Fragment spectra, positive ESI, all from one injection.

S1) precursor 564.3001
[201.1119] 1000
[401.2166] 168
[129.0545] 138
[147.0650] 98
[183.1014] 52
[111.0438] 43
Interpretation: Likely formula C26H42O12 ([M+NH4]+, ion C26H46NO12+). Class: Carboxylic acids and derivatives. Observed at 15.1 min.
Candidates for C26H42O12 [M+NH4]+, with the chance of each: O=C(O)CCCCC(=O)OCCCCOC(=O)CCCCC(=O)OCCCCOC(=O)CCCCC(=O)O (in silico): 0.18 | none of these: 0.82
Fragment ions: 111.0438 C6H7O2+ | 129.0545 C6H9O3+ | 147.0650 C6H11O4+ | 183.1014 C10H15O3+ | 201.1119 C10H17O4+ | 401.2166 C20H33O8+

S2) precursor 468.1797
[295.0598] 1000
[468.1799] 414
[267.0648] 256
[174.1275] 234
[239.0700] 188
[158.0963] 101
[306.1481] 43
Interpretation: Ion formula probably C29H26NO5+. Observed at 15.3 min.
Fragment ions: 158.0963 C11H12N+ | 174.1275 C12H16N+ | 239.0700 C15H11O3+ | 267.0648 C16H11O4+ | 295.0598 C17H11O5+ | 306.1481 C20H20NO2+ | 468.1799 C29H26NO5+ precursor

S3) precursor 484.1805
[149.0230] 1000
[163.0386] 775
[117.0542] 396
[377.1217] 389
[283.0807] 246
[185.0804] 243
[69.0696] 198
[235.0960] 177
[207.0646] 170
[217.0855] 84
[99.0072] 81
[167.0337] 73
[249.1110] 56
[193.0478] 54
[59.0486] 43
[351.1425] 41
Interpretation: Likely formula C22H26O11 ([M+NH4]+, ion C22H30NO11+). Observed at 15.3 min.
Fragment ions: 59.0486 C3H7O+ | 69.0696 C5H9+ | 99.0072 C4H3O3+ | 117.0542 C5H9O3+ | 149.0230 C8H5O3+ | 163.0386 C9H7O3+ | 167.0337 C8H7O4+ | 185.0804 C9H13O4+ | 207.0646 C11H11O4+ | 217.0855 C13H13O3+ | 235.0960 C13H15O4+ | 249.1110 C14H17O4+ | 283.0807 C13H15O7+ | 351.1425 C18H23O7+ | 377.1217 C19H21O8+

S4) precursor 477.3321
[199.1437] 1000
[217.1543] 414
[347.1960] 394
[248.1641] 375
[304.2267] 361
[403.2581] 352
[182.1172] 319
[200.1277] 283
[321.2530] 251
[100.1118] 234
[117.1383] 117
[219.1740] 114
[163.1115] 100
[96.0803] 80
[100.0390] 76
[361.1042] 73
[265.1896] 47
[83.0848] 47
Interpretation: Likely formula C27H44N2O5 ([M+H]+, ion C27H45N2O5+). Observed at 16.0 min.
Candidates for C27H44N2O5 [M+H]+, with the chance of each: CC(C)(C)c1cc(CCC(=O)NCCCCCCNC(=O)CCC(=O)O)cc(C(C)(C)C)c1O (in silico): 0.21 | none of these: 0.79
Fragment ions: 83.0848 C6H11+ | 96.0803 C6H10N+ | 100.0390 C4H6NO2+ | 100.1118 C6H14N+ | 117.1383 C6H17N2+ | 163.1115 C11H15O+ | 182.1172 C10H16NO2+ | 199.1437 C10H19N2O2+ | 200.1277 C10H18NO3+ | 217.1543 C10H21N2O3+ | 219.1740 C15H23O+ | 248.1641 C15H22NO2+ | 265.1896 C15H25N2O2+ | 304.2267 C19H30NO2+ | 321.2530 C19H33N2O2+ | 347.1960 C19H27N2O4+ | 403.2581 C23H35N2O4+ (loss of C4H10O)

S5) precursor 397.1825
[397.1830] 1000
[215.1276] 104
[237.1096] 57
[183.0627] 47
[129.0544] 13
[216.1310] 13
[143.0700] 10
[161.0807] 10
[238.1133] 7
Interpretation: Likely formula C18H30O8 ([M+Na]+, ion C18H30NaO8+). Observed at 16.1 min.
Candidates for C18H30O8 [M+Na]+, with the chance of each: COC(=O)CCCCC(=O)OCCCCOC(=O)CCCCC(=O)OC: 0.10 | CCCOC(=O)CCC(=O)OC(COC(=O)CCC)COC(=O)CCC: 0.08 | none of these: 0.82
Fragment ions: 129.0544 C6H9O3+ | 143.0700 C7H11O3+ | 161.0807 C7H13O4+ | 183.0627 C7H12NaO4+ | 215.1276 C11H19O4+ | 237.1096 C11H18NaO4+ | 397.1830 C18H30NaO8+ precursor

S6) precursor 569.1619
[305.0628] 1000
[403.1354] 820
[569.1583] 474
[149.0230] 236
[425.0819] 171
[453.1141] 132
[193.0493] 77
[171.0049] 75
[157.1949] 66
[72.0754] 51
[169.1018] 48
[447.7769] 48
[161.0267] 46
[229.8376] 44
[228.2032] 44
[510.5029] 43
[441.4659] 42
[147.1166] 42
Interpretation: Likely formula C27H30O12 ([M+Na]+, ion C27H30NaO12+). Observed at 16.3 min.
Fragment ions: 147.1166 C11H15+ | 149.0230 C8H5O3+ | 169.1018 C13H13+ | 193.0493 C10H9O4+ | 305.0628 C13H14NaO7+ | 403.1354 C19H24NaO8+ | 453.1141 C22H22NaO9+ | 569.1583 C27H30NaO12+ precursor

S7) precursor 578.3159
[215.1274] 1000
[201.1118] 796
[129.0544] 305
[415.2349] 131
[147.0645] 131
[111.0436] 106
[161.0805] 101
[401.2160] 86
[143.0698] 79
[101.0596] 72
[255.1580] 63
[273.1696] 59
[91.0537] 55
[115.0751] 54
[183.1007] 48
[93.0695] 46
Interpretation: Likely formula C27H44O12 ([M+NH4]+, ion C27H48NO12+). Class: Carboxylic acids and derivatives. Observed at 17.3 min.
Candidates for C27H44O12 [M+NH4]+, with the chance of each: COC(=O)CCCCC(=O)OCCCCOC(=O)CCCCC(=O)OCCCCOC(=O)CCCCC(=O)O (in silico): 0.15 | none of these: 0.85
Fragment ions: 91.0537 C7H7+ | 93.0695 C7H9+ | 101.0596 C5H9O2+ | 111.0436 C6H7O2+ | 115.0751 C6H11O2+ | 129.0544 C6H9O3+ | 143.0698 C7H11O3+ | 147.0645 C6H11O4+ | 161.0805 C7H13O4+ | 183.1007 C10H15O3+ | 201.1118 C10H17O4+ | 215.1274 C11H19O4+ | 255.1580 C14H23O4+ | 273.1696 C14H25O5+ | 401.2160 C20H33O8+ | 415.2349 C24H33NO5+•

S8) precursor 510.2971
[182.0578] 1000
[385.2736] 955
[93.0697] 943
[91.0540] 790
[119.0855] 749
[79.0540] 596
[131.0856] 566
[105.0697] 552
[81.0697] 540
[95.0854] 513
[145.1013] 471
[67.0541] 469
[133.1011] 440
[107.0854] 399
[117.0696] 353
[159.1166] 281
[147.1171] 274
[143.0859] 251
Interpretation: Likely formula C27H44NO6P ([M+H]+, ion C27H45NO6P+). Class: Glycerophospholipids. Observed at 17.6 min.
Fragment ions: 67.0541 C5H7+ | 79.0540 C6H7+ | 81.0697 C6H9+ | 91.0540 C7H7+ | 93.0697 C7H9+ | 95.0854 C7H11+ | 105.0697 C8H9+ | 107.0854 C8H11+ | 117.0696 C9H9+ | 119.0855 C9H11+ | 131.0856 C10H11+ | 133.1011 C10H13+ | 143.0859 C11H11+ | 145.1013 C11H13+ | 147.1171 C11H15+ | 159.1166 C12H15+ | 182.0578 C5H13NO4P+ | 385.2736 C25H37O3+

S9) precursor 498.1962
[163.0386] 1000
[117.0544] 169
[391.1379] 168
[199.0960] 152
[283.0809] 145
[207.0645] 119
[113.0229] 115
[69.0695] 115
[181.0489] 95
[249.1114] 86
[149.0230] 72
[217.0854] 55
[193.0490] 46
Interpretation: Likely formula C23H28O11 ([M+NH4]+, ion C23H32NO11+). Observed at 17.8 min.
Fragment ions: 69.0695 C5H9+ | 113.0229 C5H5O3+ | 117.0544 C5H9O3+ | 149.0230 C8H5O3+ | 163.0386 C9H7O3+ | 181.0489 C9H9O4+ | 193.0490 C10H9O4+ | 199.0960 C10H15O4+ | 207.0645 C11H11O4+ | 217.0854 C13H13O3+ | 249.1114 C14H17O4+ | 283.0809 C13H15O7+ | 391.1379 C20H23O8+

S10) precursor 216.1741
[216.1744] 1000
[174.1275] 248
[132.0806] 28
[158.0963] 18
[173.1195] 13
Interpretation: The ion is C15H22N+. Observed at 17.9 min.
Fragment ions: 132.0806 C9H10N+ (loss of C6H12) | 158.0963 C11H12N+ (loss of C4H10) | 174.1275 C12H16N+ (loss of C3H6) | 216.1744 C15H22N+ precursor

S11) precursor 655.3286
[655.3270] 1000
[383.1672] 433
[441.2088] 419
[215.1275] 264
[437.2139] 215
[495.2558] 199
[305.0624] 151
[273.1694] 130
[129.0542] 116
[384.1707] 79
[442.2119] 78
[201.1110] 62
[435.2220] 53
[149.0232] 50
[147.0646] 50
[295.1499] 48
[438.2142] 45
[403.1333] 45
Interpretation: Likely formula C31H52O13 ([M+Na]+, ion C31H52NaO13+). Observed at 18.2 min.
Fragment ions: 129.0542 C6H9O3+ | 147.0646 C6H11O4+ | 149.0232 C8H5O3+ | 201.1110 C10H17O4+ | 215.1275 C11H19O4+ | 273.1694 C14H25O5+ | 295.1499 C14H24NaO5+ | 305.0624 C13H14NaO7+ | 383.1672 C17H28NaO8+ | 435.2220 C20H35O10+ | 437.2139 C21H34NaO8+ | 441.2088 C20H34NaO9+ | 495.2558 C24H40NaO9+ | 655.3270 C31H52NaO13+ precursor

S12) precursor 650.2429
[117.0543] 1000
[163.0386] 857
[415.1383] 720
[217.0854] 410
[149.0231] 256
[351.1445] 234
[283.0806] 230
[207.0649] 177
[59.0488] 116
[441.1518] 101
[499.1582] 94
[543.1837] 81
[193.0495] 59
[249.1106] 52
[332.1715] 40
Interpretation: Likely formula C31H36O14 ([M+NH4]+, ion C31H40NO14+). Observed at 18.5 min.
Fragment ions: 59.0488 C3H7O+ | 117.0543 C5H9O3+ | 149.0231 C8H5O3+ | 163.0386 C9H7O3+ | 193.0495 C10H9O4+ | 207.0649 C11H11O4+ | 217.0854 C13H13O3+ | 249.1106 C14H17O4+ | 283.0806 C13H15O7+ | 415.1383 C22H23O8+ | 499.1582 C26H27O10+ | 543.1837 C28H31O11+

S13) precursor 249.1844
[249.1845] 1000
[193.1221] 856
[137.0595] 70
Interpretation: The ion is C16H25O2+. Observed at 18.5 min.
Fragment ions: 137.0595 C8H9O2+ | 193.1221 C12H17O2+ (loss of C4H8) | 249.1845 C16H25O2+ precursor

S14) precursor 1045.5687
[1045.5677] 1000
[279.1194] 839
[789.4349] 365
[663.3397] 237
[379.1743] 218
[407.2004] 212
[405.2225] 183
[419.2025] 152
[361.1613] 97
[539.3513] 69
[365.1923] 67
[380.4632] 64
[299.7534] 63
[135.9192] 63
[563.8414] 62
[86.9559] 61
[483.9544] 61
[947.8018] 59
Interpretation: Unassigned. Observed at 19.4 min.

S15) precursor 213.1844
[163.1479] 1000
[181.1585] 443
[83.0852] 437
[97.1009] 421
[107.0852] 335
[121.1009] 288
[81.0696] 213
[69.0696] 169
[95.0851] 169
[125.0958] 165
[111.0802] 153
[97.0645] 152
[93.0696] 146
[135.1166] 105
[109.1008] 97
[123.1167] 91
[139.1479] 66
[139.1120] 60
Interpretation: Level 3: related to the [M+H-H2O]+ ion of 12-Hydroxy lauric acid, O=C(O)CCCCCCCCCCCO, with +CH2 (+14.0157 Da). 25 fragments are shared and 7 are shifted. Ion formula C13H25O2+. Suggests one more CH2 (methylated form or homolog). Observed at 19.4 min.
Fragment ions: 69.0696 C5H9+ | 81.0696 C6H9+ | 83.0852 C6H11+ | 93.0696 C7H9+ | 95.0851 C7H11+ | 97.0645 C6H9O+ | 97.1009 C7H13+ | 107.0852 C8H11+ | 109.1008 C8H13+ | 111.0802 C7H11O+ | 123.1167 C9H15+ (loss of C4H10O2) | 125.0958 C8H13O+ (loss of C5H12O) | 135.1166 C10H15+ (loss of C3H10O2) | 139.1120 C9H15O+ (loss of C4H10O) | 139.1479 C10H19+ (loss of C3H6O2) | 163.1479 C12H19+ (loss of CH6O2) | 181.1585 C12H21O+ (loss of CH4O)

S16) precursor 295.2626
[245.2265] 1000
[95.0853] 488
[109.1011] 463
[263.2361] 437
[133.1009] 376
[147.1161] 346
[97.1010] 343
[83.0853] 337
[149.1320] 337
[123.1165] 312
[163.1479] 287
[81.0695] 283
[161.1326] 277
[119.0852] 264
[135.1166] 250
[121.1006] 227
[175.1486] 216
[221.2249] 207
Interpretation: The ion is C19H35O2+. Class: Fatty Acyls. Observed at 20.4 min.
Fragment ions: 81.0695 C6H9+ | 83.0853 C6H11+ | 95.0853 C7H11+ | 97.1010 C7H13+ | 109.1011 C8H13+ | 119.0852 C9H11+ | 121.1006 C9H13+ | 123.1165 C9H15+ | 133.1009 C10H13+ | 135.1166 C10H15+ | 147.1161 C11H15+ | 149.1320 C11H17+ | 161.1326 C12H17+ | 163.1479 C12H19+ | 221.2249 C16H29+ (loss of C3H6O2) | 245.2265 C18H29+ (loss of CH6O2) | 263.2361 C18H31O+ (loss of CH4O)

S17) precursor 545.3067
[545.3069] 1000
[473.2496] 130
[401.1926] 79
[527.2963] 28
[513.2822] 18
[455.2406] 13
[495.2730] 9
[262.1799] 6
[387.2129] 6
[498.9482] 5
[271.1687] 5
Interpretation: Likely formula C29H46O8 ([M+Na]+, ion C29H46NaO8+). Observed at 20.6 min.
Fragment ions: 271.1687 C18H23O2+ | 387.2129 C21H32NaO5+ | 401.1926 C21H30NaO6+ | 473.2496 C25H38NaO7+ (loss of C4H8O) | 513.2822 C28H42NaO7+ (loss of CH4O) | 527.2963 C29H44NaO7+ (loss of H2O) | 545.3069 C29H46NaO8+ precursor

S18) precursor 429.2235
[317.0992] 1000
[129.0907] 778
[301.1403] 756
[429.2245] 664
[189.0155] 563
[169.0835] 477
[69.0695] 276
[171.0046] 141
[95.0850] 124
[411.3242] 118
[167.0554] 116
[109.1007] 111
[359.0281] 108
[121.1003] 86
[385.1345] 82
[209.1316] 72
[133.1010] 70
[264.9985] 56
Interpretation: Likely formula C23H34O6 ([M+Na]+, ion C23H34NaO6+). Observed at 20.6 min.
Fragment ions: 69.0695 C5H9+ | 95.0850 C7H11+ | 109.1007 C8H13+ | 121.1003 C9H13+ | 129.0907 C7H13O2+ | 133.1010 C10H13+ | 167.0554 C5H11O6+ | 169.0835 C7H14NaO3+ | 189.0155 C8H6NaO4+ | 209.1316 C16H17+ | 301.1403 C16H22NaO4+ | 317.0992 C15H18NaO6+ | 429.2245 C23H34NaO6+ precursor

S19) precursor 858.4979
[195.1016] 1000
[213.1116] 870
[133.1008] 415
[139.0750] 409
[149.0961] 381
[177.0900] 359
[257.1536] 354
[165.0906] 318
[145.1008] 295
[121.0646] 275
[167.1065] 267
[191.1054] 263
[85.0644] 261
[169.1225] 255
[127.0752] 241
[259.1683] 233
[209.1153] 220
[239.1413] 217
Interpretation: Likely formula C47H68O13 ([M+NH4]+, ion C47H72NO13+). Observed at 21.0 min.
Fragment ions: 85.0644 C5H9O+ | 121.0646 C8H9O+ | 127.0752 C7H11O2+ | 133.1008 C10H13+ | 139.0750 C8H11O2+ | 145.1008 C11H13+ | 149.0961 C10H13O+ | 165.0906 C10H13O2+ | 167.1065 C10H15O2+ | 169.1225 C10H17O2+ | 177.0900 C11H13O2+ | 191.1054 C12H15O2+ | 195.1016 C11H15O3+ | 213.1116 C11H17O4+ | 257.1536 C17H21O2+ | 259.1683 C17H23O2+

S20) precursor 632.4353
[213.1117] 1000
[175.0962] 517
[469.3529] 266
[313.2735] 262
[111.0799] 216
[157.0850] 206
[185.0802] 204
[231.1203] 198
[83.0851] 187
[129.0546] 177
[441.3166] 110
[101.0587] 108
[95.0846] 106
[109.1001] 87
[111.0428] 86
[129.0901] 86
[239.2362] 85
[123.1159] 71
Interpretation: The ion is C33H62NO10+. Class: Glycerolipids. Observed at 21.2 min.
Fragment ions: 83.0851 C6H11+ | 95.0846 C7H11+ | 101.0587 C5H9O2+ | 109.1001 C8H13+ | 111.0428 C6H7O2+ | 111.0799 C7H11O+ | 123.1159 C9H15+ | 129.0546 C6H9O3+ | 129.0901 C7H13O2+ | 157.0850 C8H13O3+ | 175.0962 C8H15O4+ | 185.0802 C9H13O4+ | 213.1117 C11H17O4+ | 239.2362 C16H31O+ | 313.2735 C19H37O3+ | 469.3529 C30H47NO3+•

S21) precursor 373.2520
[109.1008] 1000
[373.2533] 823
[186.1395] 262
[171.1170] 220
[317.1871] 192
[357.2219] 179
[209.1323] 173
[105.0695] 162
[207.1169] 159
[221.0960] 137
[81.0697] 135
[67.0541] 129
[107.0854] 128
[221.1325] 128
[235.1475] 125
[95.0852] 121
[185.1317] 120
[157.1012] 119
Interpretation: The ion is best explained as C27H33O+. Observed at 21.8 min.
Fragment ions: 67.0541 C5H7+ | 81.0697 C6H9+ | 95.0852 C7H11+ | 105.0695 C8H9+ | 107.0854 C8H11+ | 109.1008 C8H13+ | 157.1012 C12H13+ | 171.1170 C13H15+ | 185.1317 C14H17+ | 186.1395 C14H18+• | 207.1169 C16H15+ | 209.1323 C16H17+ | 221.0960 C16H13O+ | 221.1325 C17H17+ | 235.1475 C18H19+ | 373.2533 C27H33O+ precursor

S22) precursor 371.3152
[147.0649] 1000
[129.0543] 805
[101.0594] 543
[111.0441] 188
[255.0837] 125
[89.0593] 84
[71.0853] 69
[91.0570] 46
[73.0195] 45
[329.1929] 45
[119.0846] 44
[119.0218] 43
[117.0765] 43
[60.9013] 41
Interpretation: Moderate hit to Di(2-ethylhexyl) adipate, CCCCC(CC)COC(=O)CCCCC(=O)OCC(CC)CCCC; C22H42O4 as [M+H]+. The formula is firmer than the structure. (Lipids and lipid-like molecules / Fatty Acyls). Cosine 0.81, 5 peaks. Observed at 22.1 min.
Fragment ions: 71.0853 C5H11+ | 101.0594 C5H9O2+ | 111.0441 C6H7O2+ | 129.0543 C6H9O3+ | 147.0649 C6H11O4+

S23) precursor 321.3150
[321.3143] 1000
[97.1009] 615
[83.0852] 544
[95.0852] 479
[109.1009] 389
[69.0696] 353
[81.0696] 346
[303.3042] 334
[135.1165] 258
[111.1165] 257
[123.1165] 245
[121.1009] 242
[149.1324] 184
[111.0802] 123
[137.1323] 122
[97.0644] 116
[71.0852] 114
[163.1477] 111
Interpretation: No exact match. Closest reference: FA 16:1 ([M+H-H2O]+ 237.2213), shifted by +84.0939 (+C6H12). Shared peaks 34, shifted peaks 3. That gives C22H41O+. Probably C6H12 more (longer chain); the site is not known. Observed at 22.2 min.
Fragment ions: 69.0696 C5H9+ | 71.0852 C5H11+ | 81.0696 C6H9+ | 83.0852 C6H11+ | 95.0852 C7H11+ | 97.0644 C6H9O+ | 97.1009 C7H13+ | 109.1009 C8H13+ | 111.0802 C7H11O+ | 111.1165 C8H15+ | 121.1009 C9H13+ | 123.1165 C9H15+ | 135.1165 C10H15+ | 137.1323 C10H17+ | 149.1324 C11H17+ | 163.1477 C12H19+ | 303.3042 C22H39+ (loss of H2O) | 321.3143 C22H41O+ precursor

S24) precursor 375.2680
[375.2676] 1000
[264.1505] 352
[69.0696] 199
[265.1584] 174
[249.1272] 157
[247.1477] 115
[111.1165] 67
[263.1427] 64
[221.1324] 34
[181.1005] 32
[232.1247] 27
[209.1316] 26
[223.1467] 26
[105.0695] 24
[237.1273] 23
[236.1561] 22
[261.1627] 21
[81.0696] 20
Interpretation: Ion formula probably C27H35O+. Observed at 22.4 min.
Fragment ions: 69.0696 C5H9+ | 81.0696 C6H9+ | 105.0695 C8H9+ | 111.1165 C8H15+ | 181.1005 C14H13+ | 209.1316 C16H17+ | 221.1324 C17H17+ | 223.1467 C17H19+ | 237.1273 C17H17O+ | 247.1477 C19H19+ | 249.1272 C18H17O+ | 261.1627 C20H21+ | 263.1427 C19H19O+ | 264.1505 C19H20O+• | 265.1584 C19H21O+ | 375.2676 C27H35O+ precursor

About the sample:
Source given for the study: environmental samples
Acquired on: Q Exactive
Preparation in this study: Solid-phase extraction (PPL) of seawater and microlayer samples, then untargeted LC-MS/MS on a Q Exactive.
Extract: solid-phase extraction (PPL)
Material: dissolved organic matter
Setting: seaspray mesocosm
Dataset: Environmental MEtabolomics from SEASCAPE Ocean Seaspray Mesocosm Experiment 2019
